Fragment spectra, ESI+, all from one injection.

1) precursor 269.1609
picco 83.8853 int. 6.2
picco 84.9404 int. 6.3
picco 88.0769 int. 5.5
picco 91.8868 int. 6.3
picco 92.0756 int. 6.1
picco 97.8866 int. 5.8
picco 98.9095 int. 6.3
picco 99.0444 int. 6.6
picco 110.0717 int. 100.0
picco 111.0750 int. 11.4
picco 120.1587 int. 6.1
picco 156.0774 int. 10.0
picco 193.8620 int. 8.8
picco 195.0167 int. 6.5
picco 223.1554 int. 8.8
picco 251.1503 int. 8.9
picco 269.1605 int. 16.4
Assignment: Likely formula C12H20N4O3 ([M+H]+, ion C12H21N4O3+). Class: Carboxylic acids and derivatives. Confidence 0.96. Elutes at 1.4 min.
Structure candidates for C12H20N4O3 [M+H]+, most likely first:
  Histidinyl-Isoleucine, CCC(C)C(NC(=O)C(N)Cc1c[nH]cn1)C(=O)O: 36%
  Histidinyl-Leucine, CC(C)CC(NC(=O)C(N)Cc1c[nH]cn1)C(=O)O: 21%
  none of these: 43%
Peaks:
  269.1605 C12H21N4O3+ (precursor)
  251.1503 C12H19N4O2+ loss of H2O
  223.1554 C11H19N4O+ loss of CH2O2
  156.0774 C6H10N3O2+
  110.0717 C5H8N3+
  99.0444 C5H7O2+
  88.0769 C4H10NO+

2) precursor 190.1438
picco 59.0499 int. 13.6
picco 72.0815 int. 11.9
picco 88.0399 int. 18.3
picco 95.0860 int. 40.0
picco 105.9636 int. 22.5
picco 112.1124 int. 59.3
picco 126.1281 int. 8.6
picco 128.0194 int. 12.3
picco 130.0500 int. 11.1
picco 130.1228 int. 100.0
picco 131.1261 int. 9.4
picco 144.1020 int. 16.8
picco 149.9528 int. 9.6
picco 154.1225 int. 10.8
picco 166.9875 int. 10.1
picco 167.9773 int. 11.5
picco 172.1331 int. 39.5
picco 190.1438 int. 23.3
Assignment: Likely formula C9H19NO3 ([M+H]+, ion C9H20NO3+). Confidence 0.98. Elutes at 1.9 min.
Structure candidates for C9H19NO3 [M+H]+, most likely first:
  CCCCCC(O)C(N)CC(=O)O (in silico): 13%
  CCCCC(O)CC(N)CC(=O)O (in silico): 4%
  none of these: 83%
Peaks:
  190.1438 C9H20NO3+ (precursor)
  172.1331 C9H18NO2+ loss of H2O
  154.1225 C9H16NO+ loss of 2 H2O
  144.1020 C7H14NO2+ loss of C2H6O
  130.1228 C7H16NO+ loss of C2H4O2
  126.1281 C8H16N+ loss of CH2O2 + H2O
  112.1124 C7H14N+ loss of C2H6O3
  95.0860 C7H11+ loss of C2H9NO3
  88.0399 C3H6NO2+
  72.0815 C4H10N+
  59.0499 C3H7O+

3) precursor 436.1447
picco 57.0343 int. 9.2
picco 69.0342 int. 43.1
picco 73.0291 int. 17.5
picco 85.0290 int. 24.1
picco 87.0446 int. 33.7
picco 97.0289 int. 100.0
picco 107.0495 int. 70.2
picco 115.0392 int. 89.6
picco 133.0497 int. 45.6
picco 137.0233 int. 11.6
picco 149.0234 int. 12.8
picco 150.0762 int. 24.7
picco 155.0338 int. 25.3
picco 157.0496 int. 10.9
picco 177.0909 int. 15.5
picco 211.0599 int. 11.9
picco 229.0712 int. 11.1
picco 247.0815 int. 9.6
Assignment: The ion is C17H26NO12+. Confidence 0.99. Elutes at 2.0 min.
Peaks:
  247.0815 C10H15O7+
  229.0712 C10H13O6+
  211.0599 C10H11O5+
  177.0909 C11H13O2+
  157.0496 C7H9O4+
  155.0338 C7H7O4+
  150.0762 C5H12NO4+
  149.0234 C8H5O3+
  137.0233 C7H5O3+
  133.0497 C5H9O4+
  115.0392 C5H7O3+
  107.0495 C7H7O+
  97.0289 C5H5O2+
  87.0446 C4H7O2+
  85.0290 C4H5O2+
  73.0291 C3H5O2+
  69.0342 C4H5O+
  57.0343 C3H5O+

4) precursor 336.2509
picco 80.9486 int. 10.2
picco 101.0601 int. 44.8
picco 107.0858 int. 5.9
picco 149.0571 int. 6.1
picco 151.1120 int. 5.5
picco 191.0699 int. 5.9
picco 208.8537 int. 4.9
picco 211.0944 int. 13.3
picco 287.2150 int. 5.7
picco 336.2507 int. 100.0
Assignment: The ion is C18H35NNaO3+. This ion alone may not settle the call. Confidence 0.98. Elutes at 4.1 min.
Peaks:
  336.2507 C18H35NNaO3+ (precursor)
  151.1120 C10H15O+
  149.0571 C7H10NaO2+
  107.0858 C8H11+
  101.0601 C5H9O2+

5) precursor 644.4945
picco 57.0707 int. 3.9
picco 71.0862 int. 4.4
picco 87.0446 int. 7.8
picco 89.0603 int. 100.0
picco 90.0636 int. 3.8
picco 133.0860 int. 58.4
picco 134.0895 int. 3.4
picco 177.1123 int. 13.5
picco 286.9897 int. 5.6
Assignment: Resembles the [M+NH4]+ spectrum of Polidocanol (CCCCCCCCCCCCOCCOCCOCCOCCOCCOCCOCCOCCOCCO, m/z 600.4681); the precursor differs by +C2H4O. 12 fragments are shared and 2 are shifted. So [M+NH4]+ of C32H66O11. Treat the relationship as a lead only. Elutes at 5.9 min.
Peaks:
  177.1123 C8H17O4+
  133.0860 C6H13O3+
  89.0603 C4H9O2+
  87.0446 C4H7O2+
  71.0862 C5H11+
  57.0707 C4H9+

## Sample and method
Sample origin: Homo sapiens
Acquired on: Q Exactive
Study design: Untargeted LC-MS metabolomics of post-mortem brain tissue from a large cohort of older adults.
Material: brain tissue
Dataset: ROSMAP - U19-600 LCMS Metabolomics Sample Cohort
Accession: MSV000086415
